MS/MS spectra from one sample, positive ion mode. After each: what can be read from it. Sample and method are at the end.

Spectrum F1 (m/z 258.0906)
258.0914 999 C10H16N3O3S+ precursor
155.0638 466 C7H11N2S+ (C3H5NO3 lost)
216.0804 372 C8H14N3O2S+ (C2H2O lost)
109.0761 167 C6H9N2+ (C4H7NO3S lost)
124.0869 164 C6H10N3+ (C4H6O3S lost)
199.0536 157 C8H11N2O2S+ (C2H5NO lost)
112.0506 135 C4H6N3O+ (C6H10O2S lost)
172.0902 102 C7H14N3S+ (C3H2O3 lost)
170.0745 86 C7H12N3S+ (C3H4O3 lost)
214.1015 69 C9H16N3OS+ (CO2 lost)
240.0818 63
142.0567 61
141.0479 61 C6H9N2S+ (C4H7NO3 lost)
212.0857 60 C9H14N3OS+ (CH2O2 lost)
129.0480 59 C5H9N2S+ (C5H7NO3 lost)
140.0405 54 C6H8N2S+•
166.0979 52 C8H12N3O+ (C2H4O2S lost)
168.0768 49 C7H10N3O2+ (C3H6OS lost)
Ion C10H16N3O3S+, likely [M+H]+ of C10H15N3O3S; structure open. Elutes at 55 s.

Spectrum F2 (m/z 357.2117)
89.0598 999 C4H9O2+
133.0860 551 C6H13O3+
101.0598 309 C5H9O2+
145.0859 260 C7H13O3+
357.2125 198 C15H33O9+ precursor
322.0943 190
340.1413 156
322.1324 148
340.1048 136
339.1148 120
275.0917 101
87.0440 92 C4H7O2+
189.0913 88 C12H13O2+ (C3H20O7 lost)
151.0966 87 C6H15O4+
247.0957 87
321.0960 86
293.1045 85
294.1001 80
Ion C15H33O9+, likely [M+H]+ of C15H32O9; structure open. Elutes at 182 s.

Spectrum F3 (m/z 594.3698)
89.0598 999 C4H9O2+
133.0860 790 C6H13O3+
212.1185 447
177.1123 172 C8H17O4+
87.0442 148 C4H7O2+
101.0598 130 C5H9O2+
145.0860 95 C7H13O3+
577.3427 62 C25H53O14+ (NH3 lost)
99.0442 42 C5H7O2+
131.0703 39
239.1499 39
83.0494 30
195.1228 30
283.1756 27
119.0604 27
215.1271 25
213.1217 25
127.0754 23
Ion C25H56NO14+, likely [M+NH4]+ of C25H52O14; structure open. Elutes at 256 s.
Chance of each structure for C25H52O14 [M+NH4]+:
OCCOCCOCCOCCOCCOCCOCC(O)COCCOCCOCCOCCOCCO (in silico), p=7%
OCCOCCOCCOCCOCCOCCOCCOCCOCCOCCOCCOCC(O)CO (in silico), p=5%
COC(O)COCCOCCOCCOCCOCCOCCOCCOCCOCCOCCOCCO, p=4%
OCCOCCOCCOCCOCCOCCOCCOCC(O)COCCOCCOCCOCCO (in silico), p=3%
something else, p=81%

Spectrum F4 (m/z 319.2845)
95.0855 999 C7H11+
81.0701 909 C6H9+
109.1012 729 C8H13+
123.1168 353 C9H15+ (C9H24O4 lost)
265.2526 347 C18H33O+ (3 H2O lost)
121.1012 294 C9H13+ (C9H26O4 lost)
135.1168 281 C10H15+ (C8H24O4 lost)
283.2632 245 C18H35O2+ (2 H2O lost)
149.1326 235 C11H17+ (C7H22O4 lost)
83.0857 206 C6H11+
85.0649 180 C5H9O+
93.0699 175 C7H9+
107.0855 158 C8H11+
97.1012 155 C7H13+
247.2421 147 C18H31+ (H8O4 lost)
137.1325 135 C10H17+ (C8H22O4 lost)
163.1482 114 C12H19+ (C6H20O4 lost)
99.0805 105
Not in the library, but it fragments like 8-hydroxy-8-(3-octyloxiran-2-yl)octanoic acid (CCCCCCCCC1OC1C(O)CCCCCCC(=O)O) offset by +4.0313 = +H4. That gives C18H38O4 ([M+H]+). The link is tentative. Elutes at 410 s.

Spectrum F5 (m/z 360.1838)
307.1362 999 C17H23O3S+ (2 H2O + NH3 lost)
325.1466 733 C17H25O4S+ (H2O + NH3 lost)
131.0856 667 C10H11+
185.0268 380 C8H9O3S+ (C9H21NO2 lost)
343.1572 374 C17H27O5S+ (NH3 lost)
85.0285 316 C4H5O2+
145.1013 214 C11H13+
109.1013 191 C8H13+
81.0701 147 C6H9+
117.0699 136 C9H9+
95.0856 132 C7H11+
265.1251 121 C15H21O2S+ (C2H9NO3 lost)
159.0805 111 C11H11O+
107.0492 102 C7H7O+
145.0649 99 C10H9O+
195.0474 90 C10H11O2S+ (C7H19NO3 lost)
121.0648 88 C8H9O+
99.0441 87 C5H7O2+
Composition C17H30NO5S+; not identified further. Elutes at 422 s.

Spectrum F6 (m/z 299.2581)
95.0855 999 C7H11+
81.0700 939 C6H9+
135.1168 722 C10H15+ (C8H20O3 lost)
121.1012 676 C9H13+ (C9H22O3 lost)
109.1013 626 C8H13+ (C10H22O3 lost)
149.1326 600 C11H17+ (C7H18O3 lost)
93.0699 528 C7H9+
107.0855 525 C8H11+ (C10H24O3 lost)
263.2376 482 C18H31O+ (2 H2O lost)
281.2479 477 C18H33O2+ (H2O lost)
85.0649 350 C5H9O+
163.1482 345 C12H19+ (C6H16O3 lost)
133.1013 336 C10H13+ (C8H22O3 lost)
147.1169 319 C11H15+ (C7H20O3 lost)
123.1168 300 C9H15+ (C9H20O3 lost)
79.0544 277 C6H7+
119.0856 274 C9H11+ (C9H24O3 lost)
105.0699 251 C8H9+ (C10H26O3 lost)
Composition C18H35O3+; not identified further. Elutes at 432 s.

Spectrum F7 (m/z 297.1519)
185.0267 999 C8H9O3S+ (C8H16 lost)
171.0111 550 C7H7O3S+ (C9H18 lost)
199.0423 173 C9H11O3S+ (C7H14 lost)
104.0620 166 C8H8+•
131.0855 116 C10H11+ (C6H14O3S lost)
145.1012 109 C11H13+ (C5H12O3S lost)
167.0162 105 C8H7O2S+ (C8H18O lost)
95.0855 79 C7H11+
213.0580 79 C10H13O3S+ (C6H12 lost)
117.0699 78 C9H9+ (C7H16O3S lost)
159.1169 75 C12H15+ (C4H10O3S lost)
151.0213 72 C8H7OS+ (C8H18O2 lost)
135.1168 69 C10H15+ (C6H10O3S lost)
103.0542 69 C8H7+ (C8H18O3S lost)
107.0855 66 C8H11+ (C8H14O3S lost)
81.0701 65 C6H9+
133.1011 62 C10H13+ (C6H12O3S lost)
195.0475 56 C10H11O2S+ (C6H14O lost)
Composition C16H25O3S+; not identified further. Elutes at 447 s.

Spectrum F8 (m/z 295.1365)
107.0492 999 C7H7O+ (C9H16O2S lost)
121.0648 492 C8H9O+ (C8H14O2S lost)
147.0804 349 C10H11O+ (C6H12O2S lost)
185.0268 320 C8H9O3S+ (C8H14 lost)
107.0855 215 C8H11+ (C8H12O3S lost)
149.0962 199 C10H13O+ (C6H10O2S lost)
105.0699 197 C8H9+ (C8H14O3S lost)
263.1644 191 C16H23O3+ (S lost)
81.0701 191 C6H9+
133.0648 186 C9H9O+ (C7H14O2S lost)
95.0856 173 C7H11+
119.0855 170 C9H11+ (C7H12O3S lost)
161.0962 169 C11H13O+ (C5H10O2S lost)
131.0856 163 C10H11+ (C6H12O3S lost)
121.1012 159 C9H13+ (C7H10O3S lost)
133.1012 157 C10H13+ (C6H10O3S lost)
93.0699 157 C7H9+
79.0545 129 C6H7+
Composition C16H23O3S+; not identified further. Possibly formed in the source. Elutes at 461 s.

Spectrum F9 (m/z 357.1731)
185.0268 999 C8H9O3S+ (C10H20O2 lost)
131.0856 791 C10H11+
321.1515 618 C18H25O3S+ (2 H2O lost)
145.1013 600 C11H13+
81.0700 506 C6H9+
95.0856 438 C7H11+
270.2428 325
117.0699 302 C9H9+
171.0111 301 C7H7O3S+ (C11H22O2 lost)
339.1611 289
109.1012 274 C8H13+
105.0700 215 C8H9+
154.1590 212
121.0648 211 C8H9O+
107.0492 198 C7H7O+
199.0424 198 C9H11O3S+ (C9H18O2 lost)
147.0805 182 C10H11O+
145.0648 176 C10H9O+
Ion C18H29O5S+, likely [M+H]+ of C18H28O5S; structure open. Elutes at 463 s.

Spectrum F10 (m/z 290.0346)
172.9556 999 C7H3Cl2O+ (C5H11NO2 lost)
215.9979 476 C9H8Cl2NO+ (C3H6O2 lost)
258.0085 389 C11H10Cl2NO2+ (CH4O lost)
189.9821 103 C7H6Cl2NO+ (C5H8O2 lost)
Ion C12H14Cl2NO3+, likely [M+H]+ of C12H13Cl2NO3; structure open. Class: Benzene and substituted derivatives. Elutes at 464 s.
Chance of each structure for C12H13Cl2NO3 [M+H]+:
methyl 3-[(2,4-dichlorobenzoyl)amino]butanoate, COC(=O)CC(C)NC(=O)c1ccc(Cl)cc1Cl, p=11%
methyl 3-[(2,6-dichlorobenzoyl)amino]butanoate, COC(=O)CC(C)NC(=O)c1c(Cl)cccc1Cl, p=9%
something else, p=80%

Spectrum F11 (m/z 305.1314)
288.1052 999 C16H18NO2S+ (NH3 lost)
137.0961 673 C9H13O+ (C7H8N2OS lost)
119.0855 377 C9H11+ (C7H10N2O2S lost)
91.0542 230 C7H7+
109.1012 209 C8H13+ (C8H8N2O2S lost)
305.1346 183 C16H21N2O2S+ precursor
152.0164 151 C7H6NOS+ (C9H15NO lost)
287.1641 150
190.0322 145 C10H8NOS+ (C6H13NO lost)
95.0855 118 C7H11+
93.0699 114 C7H9+
171.1168 105 C13H15+ (C3H6N2O2S lost)
199.1118 84 C14H15O+ (C2H6N2OS lost)
259.1694 81
81.0700 80 C6H9+
157.1012 73 C12H13+ (C4H8N2O2S lost)
159.1168 72 C12H15+ (C4H6N2O2S lost)
107.0856 70 C8H11+ (C8H10N2O2S lost)
Tentative composition C16H21N2O2S+. Elutes at 464 s.

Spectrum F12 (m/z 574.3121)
420.2860 999 C23H38N3O4+ (C7H6O4 lost)
556.3022 585 C30H42N3O7+ (H2O lost)
267.2433 500 C16H31N2O+
98.0965 456 C6H12N+
250.1553 395 C13H20N3O2+
251.1393 368 C13H19N2O3+
438.2963 330 C23H40N3O5+ (C7H4O3 lost)
386.1713 318 C20H24N3O5+ (C10H20O3 lost)
403.2595 303 C23H35N2O4+ (C7H9NO4 lost)
387.1551 300 C20H23N2O6+ (C10H21NO2 lost)
137.0234 297 C7H5O3+
266.2592 297 C16H32N3+
234.1126 240 C13H16NO3+
250.2166 231 C16H28NO+
284.2699 211 C16H34N3O+
404.1819 158 C20H26N3O6+ (C10H18O2 lost)
574.3140 136 C30H44N3O8+ precursor
402.2752 122 C23H36N3O3+ (C7H8O5 lost)
Ion C30H44N3O8+, likely [M+H]+ of C30H43N3O8; structure open. Elutes at 470 s.

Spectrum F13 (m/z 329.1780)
185.0268 999 C8H9O3S+ (C9H20O lost)
171.0111 804 C7H7O3S+ (C10H22O lost)
199.0424 399 C9H11O3S+ (C8H18O lost)
213.0580 204 C10H13O3S+ (C7H16O lost)
95.0855 193 C7H11+
131.0856 153 C10H11+ (C7H18O4S lost)
145.1012 135 C11H13+ (C6H16O4S lost)
81.0701 131 C6H9+
329.1754 113 C17H29O4S+ precursor
85.1013 113 C6H13+
117.0699 107 C9H9+
109.1012 104 C8H13+
159.1168 96 C12H15+ (C5H14O4S lost)
104.0620 94
195.0476 91
227.0735 84 C11H15O3S+ (C6H14O lost)
151.0213 84 C8H7OS+ (C9H22O3 lost)
107.0857 79 C8H11+
Composition C17H29O4S+; not identified further. Elutes at 483 s.

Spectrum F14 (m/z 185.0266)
104.0620 999 C8H8+•
103.0542 342 C8H7+ (H2O3S lost)
185.0267 270 C8H9O3S+ precursor
167.0162 162 C8H7O2S+ (H2O lost)
121.0648 139 C8H9O+ (O2S lost)
84.9598 79
93.0699 65 C7H9+ (CO3S lost)
157.1013 63
111.0805 60
105.0699 58 C8H9+ (SO3 lost)
141.0698 57
143.0857 54
95.0492 53 C6H7O+ (C2H2O2S lost)
129.0699 51
111.0263 46 C6H7S+ (C2H2O3 lost)
107.0855 46
131.0604 39
79.0545 38
Composition C8H9O3S+; not identified further. Elutes at 486 s.
Chance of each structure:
4-Ethenylbenzenesulfonic acid, C=Cc1ccc(S(=O)(=O)O)cc1 as [M+H]+, p=13%
3-(1-hydroxyethyl)benzenesulfonic acid, CC(O)c1cccc(S(=O)(=O)O)c1 as [M+H-H2O]+, p=6%
something else, p=81%

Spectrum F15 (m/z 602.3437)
448.3171 999 C25H42N3O4+ (C7H6O4 lost)
584.3334 593 C32H46N3O7+ (H2O lost)
295.2745 441 C18H35N2O+
98.0965 432 C6H12N+
250.1551 368 C13H20N3O2+
294.2905 345 C18H36N3+
251.1391 326 C13H19N2O3+
387.1550 310 C20H23N2O6+
386.1712 291 C20H24N3O5+
431.2907 290 C25H39N2O4+ (C7H9NO4 lost)
137.0234 273 C7H5O3+
278.2480 240 C18H32NO+
234.1126 233 C13H16NO3+
312.3011 151 C18H38N3O+
404.1816 141 C20H26N3O6+ (C12H22O2 lost)
430.3066 140 C25H40N3O3+ (C7H8O5 lost)
466.3279 135 C25H44N3O5+ (C7H4O3 lost)
158.1288 70 C7H16N3O+
Ion C32H48N3O8+, likely [M+H]+ of C32H47N3O8; structure open. Elutes at 545 s.

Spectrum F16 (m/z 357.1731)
185.0267 999 C8H9O3S+ (C10H20O2 lost)
343.1574 399 C17H27O5S+ (CH2 lost)
199.0423 313 C9H11O3S+ (C9H18O2 lost)
171.0110 298 C7H7O3S+ (C11H22O2 lost)
213.0580 204 C10H13O3S+ (C8H16O2 lost)
325.1467 116 C17H25O4S+ (CH4O lost)
227.0736 114 C11H15O3S+ (C7H14O2 lost)
241.0892 96 C12H17O3S+ (C6H12O2 lost)
145.1012 95 C11H13+
131.0855 82 C10H11+
159.1169 78 C12H15+ (C6H14O5S lost)
209.0630 60 C11H13O2S+ (C7H16O3 lost)
195.0474 59 C10H11O2S+ (C8H18O3 lost)
151.0212 55 C8H7OS+
104.0620 53
117.0699 48 C9H9+
167.0163 47 C8H7O2S+ (C10H22O3 lost)
165.0369 42 C9H9OS+ (C9H20O4 lost)
Ion C18H29O5S+, likely [M+H]+ of C18H28O5S; structure open. Elutes at 554 s.

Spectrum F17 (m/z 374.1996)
185.0267 999 C8H9O3S+ (C10H23NO2 lost)
343.1574 959 C17H27O5S+ (CH5N lost)
199.0423 380 C9H11O3S+ (C9H21NO2 lost)
171.0110 290 C7H7O3S+
325.1466 290 C17H25O4S+ (CH7NO lost)
213.0580 269 C10H13O3S+ (C8H19NO2 lost)
227.0736 166 C11H15O3S+ (C7H17NO2 lost)
241.0892 136 C12H17O3S+ (C6H15NO2 lost)
145.1012 103 C11H13+
85.1013 91 C6H13+
131.0855 82 C10H11+
195.0474 80 C10H11O2S+ (C8H21NO3 lost)
209.0630 74
159.1169 68 C12H15+
226.1717 59
151.0212 50 C8H7OS+
117.0699 43 C9H9+
255.1050 43 C13H19O3S+ (C5H13NO2 lost)
Ion C18H32NO5S+, likely [M+NH4]+ of C18H28O5S; structure open. Elutes at 555 s.

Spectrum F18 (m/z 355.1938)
185.0268 999 C8H9O3S+ (C11H22O lost)
171.0111 414 C7H7O3S+ (C12H24O lost)
83.0857 377 C6H11+
97.1013 327 C7H13+
107.0492 257 C7H7O+
199.0423 257 C9H11O3S+ (C10H20O lost)
337.1829 177 C19H29O3S+ (H2O lost)
89.0598 169
95.0856 140 C7H11+
243.0995 129
225.0581 124 C11H13O3S+ (C8H18O lost)
355.1927 122 C19H31O4S+ precursor
81.0700 120 C6H9+
133.0649 118 C9H9O+
147.0805 99 C10H11O+
121.0649 95 C8H9O+
111.1168 91 C8H15+
91.0542 89 C7H7+
Tentative composition C19H31O4S+. Elutes at 559 s.

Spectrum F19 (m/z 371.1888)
185.0267 999 C8H9O3S+ (C11H22O2 lost)
357.1730 375
199.0423 372 C9H11O3S+ (C10H20O2 lost)
171.0110 354 C7H7O3S+
213.0580 215 C10H13O3S+ (C9H18O2 lost)
339.1622 117
227.0736 106 C11H15O3S+ (C8H16O2 lost)
131.0855 88 C10H11+
145.1011 87 C11H13+
241.0893 78 C12H17O3S+ (C7H14O2 lost)
85.1013 70 C6H13+
195.0474 60 C10H11O2S+ (C9H20O3 lost)
117.0698 58 C9H9+
255.1049 57 C13H19O3S+ (C6H12O2 lost)
159.1169 57 C12H15+
151.0212 56 C8H7OS+
104.0620 53
209.0632 53 C11H13O2S+ (C8H18O3 lost)
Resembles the [M+H]+ spectrum of 10phiC10SPC (O=C(O)CCCCCCCCCc1ccc(S(=O)(=O)O)cc1, m/z 329.1417); the precursor differs by +C3H6. Formula C19H30O5S, [M+H]+. The link is tentative. Elutes at 560 s.

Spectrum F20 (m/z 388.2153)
357.1731 999 C18H29O5S+ (CH5N lost)
185.0267 836 C8H9O3S+
199.0423 386 C9H11O3S+ (C10H23NO2 lost)
339.1625 325 C18H27O4S+ (CH7NO lost)
171.0110 264 C7H7O3S+
213.0579 233 C10H13O3S+ (C9H21NO2 lost)
99.0440 197 C5H7O2+
227.0737 128 C11H15O3S+ (C8H19NO2 lost)
241.0892 102 C12H17O3S+ (C7H17NO2 lost)
255.1050 80 C13H19O3S+ (C6H15NO2 lost)
145.1012 77 C11H13+
85.1013 76 C6H13+
131.0855 76 C10H11+
195.0474 67 C10H11O2S+ (C9H23NO3 lost)
209.0630 62 C11H13O2S+ (C8H21NO3 lost)
159.1169 61 C12H15+
321.1512 59 C18H25O3S+ (CH9NO2 lost)
117.0698 50 C9H9+
Composition C19H34NO5S+; not identified further. Elutes at 561 s.

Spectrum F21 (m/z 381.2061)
159.0805 999 C11H11O+
131.0855 713 C10H11+
313.1587 371 C23H21O+ (CH8O3 lost)
331.1693 310 C23H23O2+ (CH6O2 lost)
285.1638 310 C22H21+ (C2H8O4 lost)
155.0856 288 C12H11+
145.1012 262 C11H13+
143.0856 259 C11H11+
185.0961 254 C13H13O+ (C11H16O3 lost)
171.0804 196 C12H11O+
105.0699 143 C8H9+
129.0698 108 C10H9+
91.0542 96 C7H7+
191.1065 90 C12H15O2+ (C12H14O2 lost)
117.0699 80 C9H9+
173.0962 77 C12H13O+
303.1743 67 C22H23O+ (C2H6O3 lost)
207.1170 62 C16H15+ (C8H14O4 lost)
Composition C24H29O4+; not identified further. Elutes at 625 s.

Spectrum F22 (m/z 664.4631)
89.0598 999 C4H9O2+
133.0860 687 C6H13O3+
277.2166 404 C18H29O2+
233.1902 300 C16H25O+
121.0648 240 C8H9O+
87.0442 227 C4H7O2+
177.1126 167 C8H17O4+
147.0804 162 C10H11O+
165.0914 151 C10H13O2+
647.4380 96 C34H63O11+ (NH3 lost)
131.0705 93 C6H11O3+
131.0857 86 C10H11+
171.0807 78 C12H11O+
149.0963 73 C10H13O+
321.2423 66 C20H33O3+
143.0856 64 C11H11+
664.4626 63 C34H66NO11+ precursor
93.0700 60 C7H9+
Ion C34H66NO11+, likely [M+NH4]+ of C34H62O11; structure open. Elutes at 627 s.
Chance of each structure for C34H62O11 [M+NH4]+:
Oxtoxynol-10, CC(C)(C)CC(C)(C)c1ccc(OCCOCCOCCOCCOCCOCCOCCOCCOCCOCCO)cc1, p=48%
CCCCCCCCc1ccc(OCCOCCOCCOCCOCCOCCOCCOCCOCCOCCO)cc1, p=10%
something else, p=42%

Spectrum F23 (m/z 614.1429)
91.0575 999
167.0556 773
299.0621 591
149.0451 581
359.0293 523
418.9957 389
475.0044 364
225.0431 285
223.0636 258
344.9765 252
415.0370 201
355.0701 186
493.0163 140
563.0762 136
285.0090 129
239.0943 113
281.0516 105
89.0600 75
No confident match or formula. Elutes at 696 s.

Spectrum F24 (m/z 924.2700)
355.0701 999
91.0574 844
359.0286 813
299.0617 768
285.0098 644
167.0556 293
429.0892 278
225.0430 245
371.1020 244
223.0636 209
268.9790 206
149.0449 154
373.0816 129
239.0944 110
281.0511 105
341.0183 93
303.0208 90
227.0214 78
Unassigned. Elutes at 726 s.

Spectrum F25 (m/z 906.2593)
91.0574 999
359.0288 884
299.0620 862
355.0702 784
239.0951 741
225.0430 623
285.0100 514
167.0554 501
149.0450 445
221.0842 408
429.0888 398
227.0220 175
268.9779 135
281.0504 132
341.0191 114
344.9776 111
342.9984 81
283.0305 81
Unassigned. Elutes at 735 s.

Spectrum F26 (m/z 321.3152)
321.3151 999 C22H41O+ precursor
95.0856 271 C7H11+
83.0858 259 C6H11+
97.1013 245 C7H13+
109.1012 236 C8H13+
81.0702 231 C6H9+
303.3044 226 C22H39+ (H2O lost)
135.1167 154 C10H15+ (C12H26O lost)
111.1168 133 C8H15+
121.1013 125 C9H13+
123.1172 115 C9H15+ (C13H26O lost)
149.1331 81 C11H17+ (C11H24O lost)
107.0854 61 C8H11+
85.1012 59 C6H13+
137.1327 55 C10H17+ (C12H24O lost)
93.0698 53 C7H9+
111.0806 42 C7H11O+
163.1481 42 C12H19+ (C10H22O lost)
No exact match. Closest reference: FA 18:1 ([M+H-H2O]+ 265.2526), shifted by +56.0626 (+C4H8). That gives C22H41O+. Reads as C4H8 more (longer chain). Treat the relationship as a lead only. Elutes at 745 s.

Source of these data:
Source given for the study: environmental samples
Mass spectrometer: Q Exactive
Study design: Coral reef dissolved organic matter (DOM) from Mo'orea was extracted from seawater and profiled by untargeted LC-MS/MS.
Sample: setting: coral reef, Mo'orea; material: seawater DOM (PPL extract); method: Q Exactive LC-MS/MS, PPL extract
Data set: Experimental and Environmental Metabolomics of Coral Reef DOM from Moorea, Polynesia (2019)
